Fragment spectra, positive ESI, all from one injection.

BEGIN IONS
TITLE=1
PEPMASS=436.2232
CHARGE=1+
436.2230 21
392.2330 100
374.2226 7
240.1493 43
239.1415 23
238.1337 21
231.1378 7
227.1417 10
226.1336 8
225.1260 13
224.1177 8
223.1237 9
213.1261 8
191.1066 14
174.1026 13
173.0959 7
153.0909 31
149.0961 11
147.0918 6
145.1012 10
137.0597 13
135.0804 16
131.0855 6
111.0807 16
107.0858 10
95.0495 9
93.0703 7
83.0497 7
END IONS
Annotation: Best formula C25H29N3O4 as [M+H]+; not identified further. Observed at 5.6 min.
Fragment ions: 436.2230 C25H30N3O4+ (precursor) | 392.2330 C24H30N3O2+ (loss of CO2) | 374.2226 C24H28N3O+ (loss of CH2O3) | 240.1493 C15H18N3+ (loss of C10H12O4) | 239.1415 C15H17N3+• | 238.1337 C15H16N3+ (loss of C10H14O4) | 231.1378 C15H19O2+ | 226.1336 C14H16N3+ | 225.1260 C14H15N3+• | 224.1177 C14H14N3+ | 223.1237 C15H15N2+ | 191.1066 C12H15O2+ | 174.1026 C10H12N3+ | 173.0959 C12H13O+ | 153.0909 C9H13O2+ | 147.0918 C9H11N2+ | 137.0597 C8H9O2+ | 131.0855 C10H11+ | 111.0807 C7H11O+ | 107.0858 C8H11+ | 95.0495 C6H7O+ | 93.0703 C7H9+ | 83.0497 C5H7O+

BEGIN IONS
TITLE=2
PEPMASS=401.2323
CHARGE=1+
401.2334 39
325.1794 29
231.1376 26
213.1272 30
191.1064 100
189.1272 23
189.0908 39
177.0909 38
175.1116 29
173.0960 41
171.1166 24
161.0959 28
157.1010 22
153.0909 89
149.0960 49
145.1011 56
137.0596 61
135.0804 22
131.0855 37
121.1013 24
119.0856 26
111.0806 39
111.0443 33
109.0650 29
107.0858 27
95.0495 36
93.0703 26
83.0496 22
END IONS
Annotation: The ion is C24H33O5+. Observed at 5.6 min.
Fragment ions: 401.2334 C24H33O5+ (precursor) | 325.1794 C21H25O3+ (loss of C3H8O2) | 231.1376 C15H19O2+ (loss of C9H14O3) | 213.1272 C15H17O+ (loss of C9H16O4) | 191.1064 C12H15O2+ | 189.1272 C13H17O+ | 189.0908 C12H13O2+ | 177.0909 C11H13O2+ | 175.1116 C12H15O+ | 173.0960 C12H13O+ | 171.1166 C13H15+ | 161.0959 C11H13O+ | 157.1010 C12H13+ | 153.0909 C9H13O2+ | 137.0596 C8H9O2+ | 131.0855 C10H11+ | 119.0856 C9H11+ | 111.0806 C7H11O+ | 111.0443 C6H7O2+ | 109.0650 C7H9O+ | 107.0858 C8H11+ | 95.0495 C6H7O+ | 93.0703 C7H9+ | 83.0496 C5H7O+

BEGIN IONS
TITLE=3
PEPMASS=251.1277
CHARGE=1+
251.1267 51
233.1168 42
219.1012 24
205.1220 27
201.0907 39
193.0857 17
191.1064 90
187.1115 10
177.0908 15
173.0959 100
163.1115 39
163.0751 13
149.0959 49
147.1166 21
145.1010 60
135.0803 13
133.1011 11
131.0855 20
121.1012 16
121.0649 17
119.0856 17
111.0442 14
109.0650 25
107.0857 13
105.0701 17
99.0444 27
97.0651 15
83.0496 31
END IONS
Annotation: The ion is C14H19O4+. Observed at 5.6 min.
Fragment ions: 251.1267 C14H19O4+ (precursor) | 233.1168 C14H17O3+ (loss of H2O) | 219.1012 C13H15O3+ (loss of CH4O) | 205.1220 C13H17O2+ (loss of CH2O2) | 201.0907 C13H13O2+ (loss of CH6O2) | 193.0857 C11H13O3+ (loss of C3H6O) | 191.1064 C12H15O2+ (loss of C2H4O2) | 187.1115 C13H15O+ (loss of CH2O2 + H2O) | 177.0908 C11H13O2+ (loss of C3H6O2) | 173.0959 C12H13O+ (loss of C2H6O3) | 163.1115 C11H15O+ (loss of C3H4O3) | 163.0751 C10H11O2+ (loss of C4H8O2) | 147.1166 C11H15+ (loss of C3H4O4) | 131.0855 C10H11+ (loss of C4H8O4) | 121.0649 C8H9O+ (loss of C6H10O3) | 119.0856 C9H11+ (loss of C5H8O4) | 111.0442 C6H7O2+ (loss of C8H12O2) | 109.0650 C7H9O+ (loss of C7H10O3) | 107.0857 C8H11+ (loss of C6H8O4) | 105.0701 C8H9+ (loss of C6H10O4) | 99.0444 C5H7O2+ (loss of C9H12O2) | 97.0651 C6H9O+ (loss of C8H10O3) | 83.0496 C5H7O+ (loss of C9H12O3)

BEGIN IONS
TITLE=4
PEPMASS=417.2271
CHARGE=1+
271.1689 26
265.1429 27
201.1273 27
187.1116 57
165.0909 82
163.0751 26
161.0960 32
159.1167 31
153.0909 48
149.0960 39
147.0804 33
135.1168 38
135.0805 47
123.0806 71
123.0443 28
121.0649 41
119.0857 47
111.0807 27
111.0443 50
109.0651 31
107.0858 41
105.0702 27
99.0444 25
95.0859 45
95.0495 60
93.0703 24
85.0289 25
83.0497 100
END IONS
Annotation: C24H33O6+; most likely C24H32O6 as [M+H]+. No structure assigned. Observed at 5.6 min.
Fragment ions: 271.1689 C18H23O2+ (loss of C6H10O4) | 265.1429 C15H21O4+ (loss of C9H12O2) | 201.1273 C14H17O+ | 187.1116 C13H15O+ | 165.0909 C10H13O2+ | 163.0751 C10H11O2+ | 161.0960 C11H13O+ | 159.1167 C12H15+ | 153.0909 C9H13O2+ | 147.0804 C10H11O+ | 135.1168 C10H15+ | 123.0443 C7H7O2+ | 121.0649 C8H9O+ | 119.0857 C9H11+ | 111.0807 C7H11O+ | 111.0443 C6H7O2+ | 109.0651 C7H9O+ | 107.0858 C8H11+ | 105.0702 C8H9+ | 99.0444 C5H7O2+ | 95.0859 C7H11+ | 95.0495 C6H7O+ | 93.0703 C7H9+ | 85.0289 C4H5O2+ | 83.0497 C5H7O+

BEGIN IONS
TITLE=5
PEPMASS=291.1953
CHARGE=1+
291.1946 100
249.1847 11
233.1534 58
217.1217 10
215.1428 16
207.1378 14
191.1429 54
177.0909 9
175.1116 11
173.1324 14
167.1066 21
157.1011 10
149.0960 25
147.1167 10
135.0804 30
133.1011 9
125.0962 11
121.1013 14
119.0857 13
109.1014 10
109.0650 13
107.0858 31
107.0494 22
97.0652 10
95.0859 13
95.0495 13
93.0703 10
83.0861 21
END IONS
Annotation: The ion is C18H27O3+. Observed at 5.7 min.
Fragment ions: 291.1946 C18H27O3+ (precursor) | 249.1847 C16H25O2+ (loss of C2H2O) | 233.1534 C15H21O2+ (loss of C3H6O) | 217.1217 C14H17O2+ (loss of C4H10O) | 215.1428 C15H19O+ (loss of C3H8O2) | 207.1378 C13H19O2+ (loss of C5H8O) | 191.1429 C13H19O+ (loss of C5H8O2) | 177.0909 C11H13O2+ (loss of C7H14O) | 175.1116 C12H15O+ (loss of C6H12O2) | 173.1324 C13H17+ (loss of C5H10O3) | 167.1066 C10H15O2+ (loss of C8H12O) | 157.1011 C12H13+ (loss of C6H14O3) | 147.1167 C11H15+ (loss of C7H12O3) | 125.0962 C8H13O+ (loss of C10H14O2) | 119.0857 C9H11+ (loss of C9H16O3) | 109.1014 C8H13+ (loss of C10H14O3) | 109.0650 C7H9O+ (loss of C11H18O2) | 107.0858 C8H11+ (loss of C10H16O3) | 107.0494 C7H7O+ (loss of C11H20O2) | 97.0652 C6H9O+ (loss of C12H18O2) | 95.0859 C7H11+ (loss of C11H16O3) | 95.0495 C6H7O+ (loss of C12H20O2) | 93.0703 C7H9+ (loss of C11H18O3) | 83.0861 C6H11+

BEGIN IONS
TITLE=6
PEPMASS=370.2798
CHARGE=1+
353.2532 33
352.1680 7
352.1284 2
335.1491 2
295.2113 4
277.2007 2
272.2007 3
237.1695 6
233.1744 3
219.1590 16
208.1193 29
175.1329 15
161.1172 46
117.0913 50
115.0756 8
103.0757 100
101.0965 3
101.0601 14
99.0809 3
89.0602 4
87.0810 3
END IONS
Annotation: C17H40NO7+; most likely C17H36O7 as [M+NH4]+. No structure assigned. Class: Organooxygen compounds. Observed at 5.7 min.
Fragment ions: 353.2532 C17H37O7+ (loss of NH3) | 237.1695 C11H25O5+ (loss of C6H15NO2) | 175.1329 C9H19O3+ (loss of C8H21NO4) | 161.1172 C8H17O3+ | 117.0913 C6H13O2+ | 115.0756 C6H11O2+ | 103.0757 C5H11O2+ | 101.0601 C5H9O2+
Ranked candidates for C17H36O7 [M+NH4]+: CC(O)COC(C)COC(C)COC(C)COC(C)COCCO (in silico) 7% | OCCCOCCCOCCCOCCCOCCOCCCO (in silico) 3% | other 90%

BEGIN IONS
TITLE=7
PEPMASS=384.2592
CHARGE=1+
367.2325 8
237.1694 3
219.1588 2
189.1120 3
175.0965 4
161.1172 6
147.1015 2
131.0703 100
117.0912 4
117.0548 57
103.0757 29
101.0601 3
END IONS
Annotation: C17H38NO8+; most likely C17H34O8 as [M+NH4]+. No structure assigned. Class: Carboxylic acids and derivatives. Observed at 5.7 min.
Fragment ions: 367.2325 C17H35O8+ (loss of NH3) | 161.1172 C8H17O3+ | 131.0703 C6H11O3+ | 117.0912 C6H13O2+ | 117.0548 C5H9O3+ | 103.0757 C5H11O2+

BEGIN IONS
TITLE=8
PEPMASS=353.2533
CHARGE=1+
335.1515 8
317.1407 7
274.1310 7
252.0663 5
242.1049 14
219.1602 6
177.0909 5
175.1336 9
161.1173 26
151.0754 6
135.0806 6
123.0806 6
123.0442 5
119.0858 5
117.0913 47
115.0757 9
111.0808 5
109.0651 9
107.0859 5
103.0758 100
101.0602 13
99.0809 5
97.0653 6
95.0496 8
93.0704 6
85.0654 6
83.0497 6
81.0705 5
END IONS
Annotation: C17H37O7+; most likely C17H36O7 as [M+H]+. No structure assigned. Observed at 5.7 min.
Fragment ions: 219.1602 C11H23O4+ (loss of C6H14O3) | 177.0909 C11H13O2+ (loss of C6H24O5) | 175.1336 C9H19O3+ (loss of C8H18O4) | 161.1173 C8H17O3+ (loss of C9H20O4) | 151.0754 C9H11O2+ | 123.0442 C7H7O2+ | 119.0858 C9H11+ | 117.0913 C6H13O2+ | 115.0757 C6H11O2+ | 111.0808 C7H11O+ | 109.0651 C7H9O+ | 107.0859 C8H11+ | 103.0758 C5H11O2+ | 101.0602 C5H9O2+ | 99.0809 C6H11O+ | 97.0653 C6H9O+ | 95.0496 C6H7O+ | 93.0704 C7H9+ | 85.0654 C5H9O+ | 83.0497 C5H7O+ | 81.0705 C6H9+

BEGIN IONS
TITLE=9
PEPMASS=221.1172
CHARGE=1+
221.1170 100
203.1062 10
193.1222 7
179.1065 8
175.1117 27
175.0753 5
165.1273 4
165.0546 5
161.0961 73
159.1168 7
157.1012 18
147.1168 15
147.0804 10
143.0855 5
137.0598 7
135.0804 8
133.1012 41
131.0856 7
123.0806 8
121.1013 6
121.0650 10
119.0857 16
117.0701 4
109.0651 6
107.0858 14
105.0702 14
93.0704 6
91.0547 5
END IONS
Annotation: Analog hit: Eremofortin B | CC(C)=C1CC2(C)C(=CC1=O)C1OC1C(O)C2C | [M+H]+ | delta -28.0313 | -C2H4. 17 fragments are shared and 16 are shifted. Ion C13H17O3+, neutral C13H16O3. The link is tentative. Observed at 5.7 min.
Fragment ions: 221.1170 C13H17O3+ (precursor) | 203.1062 C13H15O2+ (loss of H2O) | 193.1222 C12H17O2+ (loss of CO) | 179.1065 C11H15O2+ (loss of C2H2O) | 175.1117 C12H15O+ (loss of CH2O2) | 165.0546 C9H9O3+ (loss of C4H8) | 161.0961 C11H13O+ (loss of C2H4O2) | 159.1168 C12H15+ (loss of CH2O3) | 157.1012 C12H13+ (loss of CH2O2 + H2O) | 147.1168 C11H15+ (loss of C2H2O3) | 147.0804 C10H11O+ (loss of C3H6O2) | 143.0855 C11H11+ (loss of C2H6O3) | 137.0598 C8H9O2+ (loss of C5H8O) | 131.0856 C10H11+ (loss of C3H6O3) | 121.0650 C8H9O+ (loss of C5H8O2) | 119.0857 C9H11+ (loss of C4H6O3) | 117.0701 C9H9+ (loss of C4H8O3) | 109.0651 C7H9O+ (loss of C6H8O2) | 107.0858 C8H11+ (loss of C5H6O3) | 105.0702 C8H9+ (loss of C5H8O3) | 93.0704 C7H9+ (loss of C6H8O3) | 91.0547 C7H7+ (loss of C6H10O3)

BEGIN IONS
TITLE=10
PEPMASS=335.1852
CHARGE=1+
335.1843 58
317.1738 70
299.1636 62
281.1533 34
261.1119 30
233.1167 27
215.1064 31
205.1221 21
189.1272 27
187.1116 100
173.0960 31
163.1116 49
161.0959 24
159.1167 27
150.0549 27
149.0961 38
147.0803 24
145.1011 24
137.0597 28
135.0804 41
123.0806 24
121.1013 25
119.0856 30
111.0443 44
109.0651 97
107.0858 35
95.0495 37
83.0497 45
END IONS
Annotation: The ion is C19H27O5+. Observed at 5.7 min.
Fragment ions: 335.1843 C19H27O5+ (precursor) | 299.1636 C19H23O3+ (loss of 2 H2O) | 281.1533 C19H21O2+ (loss of 3 H2O) | 261.1119 C15H17O4+ (loss of C4H10O) | 233.1167 C14H17O3+ (loss of C5H10O2) | 215.1064 C14H15O2+ (loss of C5H12O3) | 205.1221 C13H17O2+ (loss of C6H10O3) | 189.1272 C13H17O+ (loss of C6H10O4) | 187.1116 C13H15O+ (loss of C6H12O4) | 173.0960 C12H13O+ (loss of C7H14O4) | 163.1116 C11H15O+ (loss of C8H12O4) | 161.0959 C11H13O+ (loss of C8H14O4) | 159.1167 C12H15+ (loss of C7H12O5) | 147.0803 C10H11O+ (loss of C9H16O4) | 137.0597 C8H9O2+ (loss of C11H18O3) | 119.0856 C9H11+ | 111.0443 C6H7O2+ | 109.0651 C7H9O+ | 107.0858 C8H11+ | 95.0495 C6H7O+ | 83.0497 C5H7O+

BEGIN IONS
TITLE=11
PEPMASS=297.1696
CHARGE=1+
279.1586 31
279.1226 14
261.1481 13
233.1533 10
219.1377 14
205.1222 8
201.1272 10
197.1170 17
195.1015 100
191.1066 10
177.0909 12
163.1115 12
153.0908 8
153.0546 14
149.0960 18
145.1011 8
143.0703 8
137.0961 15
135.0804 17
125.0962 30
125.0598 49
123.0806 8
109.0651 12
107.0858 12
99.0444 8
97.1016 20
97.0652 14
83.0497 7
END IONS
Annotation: The ion is C16H25O5+. Observed at 5.7 min.
Fragment ions: 279.1586 C16H23O4+ (loss of H2O) | 261.1481 C16H21O3+ (loss of 2 H2O) | 233.1533 C15H21O2+ (loss of CH2O2 + H2O) | 219.1377 C14H19O2+ (loss of C2H6O3) | 205.1222 C13H17O2+ (loss of C3H8O3) | 201.1272 C14H17O+ (loss of C2H8O4) | 197.1170 C11H17O3+ (loss of C5H8O2) | 195.1015 C11H15O3+ (loss of C5H10O2) | 191.1066 C12H15O2+ (loss of C4H10O3) | 177.0909 C11H13O2+ (loss of C5H12O3) | 163.1115 C11H15O+ (loss of C5H10O4) | 153.0908 C9H13O2+ (loss of C7H12O3) | 153.0546 C8H9O3+ (loss of C8H16O2) | 143.0703 C7H11O3+ (loss of C9H14O2) | 137.0961 C9H13O+ (loss of C7H12O4) | 125.0962 C8H13O+ (loss of C8H12O4) | 125.0598 C7H9O2+ (loss of C9H16O3) | 109.0651 C7H9O+ (loss of C9H16O4) | 107.0858 C8H11+ (loss of C8H14O5) | 99.0444 C5H7O2+ (loss of C11H18O3) | 97.1016 C7H13+ | 97.0652 C6H9O+ | 83.0497 C5H7O+
Ranked candidates for C16H24O5 [M+H]+: 3,4-dimethyl-5-carboxybutyl-2-furanpentanoic acid, Cc1c(CCCCC(=O)O)oc(CCCCC(=O)O)c1C 8% | CC(C)=CCC12OC1C1OC(C(C)(C)O)CC1(O)CC2=O 4% | other 88%

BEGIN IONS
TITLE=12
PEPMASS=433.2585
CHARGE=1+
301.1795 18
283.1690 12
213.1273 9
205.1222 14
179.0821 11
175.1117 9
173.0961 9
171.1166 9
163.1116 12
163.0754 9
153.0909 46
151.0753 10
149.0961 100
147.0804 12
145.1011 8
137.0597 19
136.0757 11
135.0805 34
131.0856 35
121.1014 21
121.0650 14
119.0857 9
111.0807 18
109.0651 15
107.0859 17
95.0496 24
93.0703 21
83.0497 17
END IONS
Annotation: The ion is C25H37O6+. Observed at 5.7 min.
Fragment ions: 301.1795 C19H25O3+ (loss of C6H12O3) | 283.1690 C19H23O2+ (loss of C6H14O4) | 213.1273 C15H17O+ | 205.1222 C13H17O2+ | 175.1117 C12H15O+ | 173.0961 C12H13O+ | 171.1166 C13H15+ | 163.1116 C11H15O+ | 163.0754 C10H11O2+ | 153.0909 C9H13O2+ | 151.0753 C9H11O2+ | 147.0804 C10H11O+ | 137.0597 C8H9O2+ | 131.0856 C10H11+ | 121.0650 C8H9O+ | 119.0857 C9H11+ | 111.0807 C7H11O+ | 109.0651 C7H9O+ | 107.0859 C8H11+ | 95.0496 C6H7O+ | 93.0703 C7H9+ | 83.0497 C5H7O+

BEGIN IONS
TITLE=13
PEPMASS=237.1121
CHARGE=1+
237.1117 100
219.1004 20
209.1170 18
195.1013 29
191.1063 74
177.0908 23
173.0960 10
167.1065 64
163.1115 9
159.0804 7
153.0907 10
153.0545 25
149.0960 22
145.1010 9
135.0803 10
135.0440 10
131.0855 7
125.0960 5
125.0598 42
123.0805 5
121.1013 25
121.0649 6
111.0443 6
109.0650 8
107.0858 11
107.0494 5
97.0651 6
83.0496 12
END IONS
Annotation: The ion is C13H17O4+. Observed at 5.7 min.
Fragment ions: 237.1117 C13H17O4+ (precursor) | 209.1170 C12H17O3+ (loss of CO) | 195.1013 C11H15O3+ (loss of C2H2O) | 191.1063 C12H15O2+ (loss of CH2O2) | 177.0908 C11H13O2+ (loss of C2H4O2) | 173.0960 C12H13O+ (loss of CH2O2 + H2O) | 167.1065 C10H15O2+ (loss of C3H2O2) | 163.1115 C11H15O+ (loss of C2H2O3) | 159.0804 C11H11O+ (loss of C2H6O3) | 153.0907 C9H13O2+ (loss of C4H4O2) | 153.0545 C8H9O3+ (loss of C5H8O) | 135.0440 C8H7O2+ (loss of C5H10O2) | 131.0855 C10H11+ (loss of C3H6O4) | 125.0960 C8H13O+ (loss of C5H4O3) | 125.0598 C7H9O2+ (loss of C6H8O2) | 121.0649 C8H9O+ (loss of C5H8O3) | 111.0443 C6H7O2+ (loss of C7H10O2) | 109.0650 C7H9O+ (loss of C6H8O3) | 107.0858 C8H11+ (loss of C5H6O4) | 107.0494 C7H7O+ (loss of C6H10O3) | 97.0651 C6H9O+ (loss of C7H8O3) | 83.0496 C5H7O+ (loss of C8H10O3)

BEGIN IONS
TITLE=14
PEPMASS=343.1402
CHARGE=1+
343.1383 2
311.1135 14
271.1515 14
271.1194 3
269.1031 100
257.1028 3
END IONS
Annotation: Level 4: C17H18N4O4 | [M+H]+. Observed at 5.7 min.
Fragment ions: 343.1383 C17H19N4O4+ (precursor) | 311.1135 C16H15N4O3+ (loss of CH4O) | 269.1031 C14H13N4O2+ (loss of C3H6O2)

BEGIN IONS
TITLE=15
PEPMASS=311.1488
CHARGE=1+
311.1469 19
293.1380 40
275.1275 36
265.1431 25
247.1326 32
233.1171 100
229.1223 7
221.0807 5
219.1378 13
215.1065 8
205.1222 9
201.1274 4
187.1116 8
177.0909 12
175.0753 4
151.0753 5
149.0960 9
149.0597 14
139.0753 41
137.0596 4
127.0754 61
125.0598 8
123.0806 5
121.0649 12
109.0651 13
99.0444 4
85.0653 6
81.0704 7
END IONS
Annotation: C16H23O6+; most likely C16H22O6 as [M+H]+. No structure assigned. Observed at 5.8 min.
Fragment ions: 311.1469 C16H23O6+ (precursor) | 293.1380 C16H21O5+ (loss of H2O) | 275.1275 C16H19O4+ (loss of 2 H2O) | 265.1431 C15H21O4+ (loss of CH2O2) | 247.1326 C15H19O3+ (loss of CH2O2 + H2O) | 233.1171 C14H17O3+ (loss of C2H6O3) | 229.1223 C15H17O2+ (loss of CH6O4) | 221.0807 C12H13O4+ (loss of C4H10O2) | 219.1378 C14H19O2+ (loss of C2H4O4) | 215.1065 C14H15O2+ (loss of C2H8O4) | 205.1222 C13H17O2+ (loss of C3H6O4) | 201.1274 C14H17O+ (loss of C2H6O5) | 187.1116 C13H15O+ (loss of C3H8O5) | 177.0909 C11H13O2+ (loss of C5H10O4) | 175.0753 C11H11O2+ (loss of C5H12O4) | 151.0753 C9H11O2+ (loss of C7H12O4) | 149.0597 C9H9O2+ (loss of C7H14O4) | 139.0753 C8H11O2+ (loss of C8H12O4) | 137.0596 C8H9O2+ (loss of C8H14O4) | 127.0754 C7H11O2+ (loss of C9H12O4) | 125.0598 C7H9O2+ (loss of C9H14O4) | 121.0649 C8H9O+ (loss of C8H14O5) | 109.0651 C7H9O+ | 85.0653 C5H9O+ | 81.0704 C6H9+

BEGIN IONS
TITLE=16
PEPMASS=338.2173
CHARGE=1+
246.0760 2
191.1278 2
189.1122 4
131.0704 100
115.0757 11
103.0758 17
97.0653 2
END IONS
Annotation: C15H32NO7+; most likely C15H28O7 as [M+NH4]+. No structure assigned. Observed at 5.8 min.
Fragment ions: 189.1122 C9H17O4+ (loss of C6H15NO3) | 131.0704 C6H11O3+ | 115.0757 C6H11O2+ | 103.0758 C5H11O2+

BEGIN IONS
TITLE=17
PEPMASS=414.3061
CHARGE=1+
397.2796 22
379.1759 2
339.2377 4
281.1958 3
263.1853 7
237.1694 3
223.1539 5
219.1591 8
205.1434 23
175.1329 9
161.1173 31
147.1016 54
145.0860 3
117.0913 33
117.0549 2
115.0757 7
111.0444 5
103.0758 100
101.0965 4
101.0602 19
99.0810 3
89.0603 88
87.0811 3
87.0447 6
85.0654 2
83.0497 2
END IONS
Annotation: C19H44NO8+; most likely C19H40O8 as [M+NH4]+. No structure assigned. Observed at 5.8 min.
Fragment ions: 397.2796 C19H41O8+ (loss of NH3) | 223.1539 C10H23O5+ (loss of C9H21NO3) | 219.1591 C11H23O4+ (loss of C8H21NO4) | 205.1434 C10H21O4+ | 175.1329 C9H19O3+ | 161.1173 C8H17O3+ | 147.1016 C7H15O3+ | 117.0913 C6H13O2+ | 115.0757 C6H11O2+ | 111.0444 C6H7O2+ | 103.0758 C5H11O2+ | 101.0602 C5H9O2+ | 89.0603 C4H9O2+ | 87.0447 C4H7O2+

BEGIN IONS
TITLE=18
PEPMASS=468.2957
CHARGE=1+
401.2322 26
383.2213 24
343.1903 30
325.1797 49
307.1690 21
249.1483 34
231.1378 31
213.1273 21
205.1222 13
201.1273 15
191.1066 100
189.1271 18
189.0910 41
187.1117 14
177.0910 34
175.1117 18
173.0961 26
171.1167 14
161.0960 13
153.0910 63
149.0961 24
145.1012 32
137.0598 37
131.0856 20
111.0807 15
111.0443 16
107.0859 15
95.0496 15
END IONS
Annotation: C25H42NO7+; most likely C25H38O7 as [M+NH4]+. No structure assigned. Observed at 5.8 min.
Fragment ions: 401.2322 C24H33O5+ (loss of CH9NO2) | 383.2213 C24H31O4+ (loss of CH11NO3) | 249.1483 C15H21O3+ | 231.1378 C15H19O2+ | 213.1273 C15H17O+ | 205.1222 C13H17O2+ | 201.1273 C14H17O+ | 191.1066 C12H15O2+ | 189.1271 C13H17O+ | 189.0910 C12H13O2+ | 187.1117 C13H15O+ | 177.0910 C11H13O2+ | 175.1117 C12H15O+ | 173.0961 C12H13O+ | 171.1167 C13H15+ | 161.0960 C11H13O+ | 153.0910 C9H13O2+ | 137.0598 C8H9O2+ | 131.0856 C10H11+ | 111.0807 C7H11O+ | 111.0443 C6H7O2+ | 107.0859 C8H11+ | 95.0496 C6H7O+

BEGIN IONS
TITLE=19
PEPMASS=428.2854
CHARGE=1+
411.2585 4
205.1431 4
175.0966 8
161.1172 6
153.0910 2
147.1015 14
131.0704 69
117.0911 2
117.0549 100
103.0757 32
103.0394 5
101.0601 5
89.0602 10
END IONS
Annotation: C19H42NO9+; most likely C19H38O9 as [M+NH4]+. No structure assigned. Class: Carboxylic acids and derivatives. Observed at 5.8 min.
Fragment ions: 411.2585 C19H39O9+ (loss of NH3) | 205.1431 C10H21O4+ | 175.0966 C8H15O4+ | 161.1172 C8H17O3+ | 147.1015 C7H15O3+ | 131.0704 C6H11O3+ | 117.0549 C5H9O3+ | 103.0757 C5H11O2+ | 103.0394 C4H7O3+ | 101.0601 C5H9O2+ | 89.0602 C4H9O2+

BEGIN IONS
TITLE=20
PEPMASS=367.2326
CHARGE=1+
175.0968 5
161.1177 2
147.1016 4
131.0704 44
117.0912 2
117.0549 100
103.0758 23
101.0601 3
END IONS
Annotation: C17H35O8+; most likely C17H34O8 as [M+H]+. No structure assigned. Observed at 5.8 min.
Fragment ions: 175.0968 C8H15O4+ (loss of C9H20O4) | 131.0704 C6H11O3+ | 117.0549 C5H9O3+ | 103.0758 C5H11O2+

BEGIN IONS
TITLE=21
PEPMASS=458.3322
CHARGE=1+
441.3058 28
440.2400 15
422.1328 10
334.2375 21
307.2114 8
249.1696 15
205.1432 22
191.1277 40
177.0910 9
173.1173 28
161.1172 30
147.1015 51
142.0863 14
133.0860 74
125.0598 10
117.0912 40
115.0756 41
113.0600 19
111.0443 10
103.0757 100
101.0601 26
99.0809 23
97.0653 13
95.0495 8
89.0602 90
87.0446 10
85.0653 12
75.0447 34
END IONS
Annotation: C21H48NO9+; most likely C21H44O9 as [M+NH4]+. No structure assigned. Class: Organooxygen compounds. Observed at 5.8 min.
Fragment ions: 441.3058 C21H45O9+ (loss of NH3) | 249.1696 C12H25O5+ | 205.1432 C10H21O4+ | 191.1277 C9H19O4+ | 177.0910 C11H13O2+ | 173.1173 C9H17O3+ | 161.1172 C8H17O3+ | 147.1015 C7H15O3+ | 125.0598 C7H9O2+ | 117.0912 C6H13O2+ | 115.0756 C6H11O2+ | 113.0600 C6H9O2+ | 111.0443 C6H7O2+ | 103.0757 C5H11O2+ | 101.0601 C5H9O2+ | 99.0809 C6H11O+ | 97.0653 C6H9O+ | 95.0495 C6H7O+ | 89.0602 C4H9O2+ | 87.0446 C4H7O2+ | 85.0653 C5H9O+ | 75.0447 C3H7O2+

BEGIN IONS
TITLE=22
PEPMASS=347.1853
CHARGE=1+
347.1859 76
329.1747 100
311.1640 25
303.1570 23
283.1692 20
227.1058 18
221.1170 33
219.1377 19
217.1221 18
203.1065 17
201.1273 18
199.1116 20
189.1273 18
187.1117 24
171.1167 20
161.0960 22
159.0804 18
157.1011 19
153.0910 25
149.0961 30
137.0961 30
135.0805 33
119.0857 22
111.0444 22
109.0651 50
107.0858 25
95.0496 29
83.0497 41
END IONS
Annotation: The ion is C20H27O5+. Observed at 5.9 min.
Fragment ions: 347.1859 C20H27O5+ (precursor) | 329.1747 C20H25O4+ (loss of H2O) | 311.1640 C20H23O3+ (loss of 2 H2O) | 283.1692 C19H23O2+ (loss of CH2O2 + H2O) | 221.1170 C13H17O3+ (loss of C7H10O2) | 219.1377 C14H19O2+ (loss of C6H8O3) | 217.1221 C14H17O2+ (loss of C6H10O3) | 203.1065 C13H15O2+ (loss of C7H12O3) | 201.1273 C14H17O+ (loss of C6H10O4) | 199.1116 C14H15O+ (loss of C6H12O4) | 189.1273 C13H17O+ (loss of C7H10O4) | 187.1117 C13H15O+ (loss of C7H12O4) | 171.1167 C13H15+ (loss of C7H12O5) | 161.0960 C11H13O+ (loss of C9H14O4) | 159.0804 C11H11O+ (loss of C9H16O4) | 157.1011 C12H13+ (loss of C8H14O5) | 153.0910 C9H13O2+ (loss of C11H14O3) | 137.0961 C9H13O+ | 119.0857 C9H11+ | 111.0444 C6H7O2+ | 109.0651 C7H9O+ | 107.0858 C8H11+ | 95.0496 C6H7O+ | 83.0497 C5H7O+

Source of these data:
Species named by the depositors: Bacillariophyta
Instrument: Q Exactive
Preparation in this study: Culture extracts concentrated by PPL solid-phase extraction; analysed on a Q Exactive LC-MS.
Extract: PPL solid-phase extraction
Study: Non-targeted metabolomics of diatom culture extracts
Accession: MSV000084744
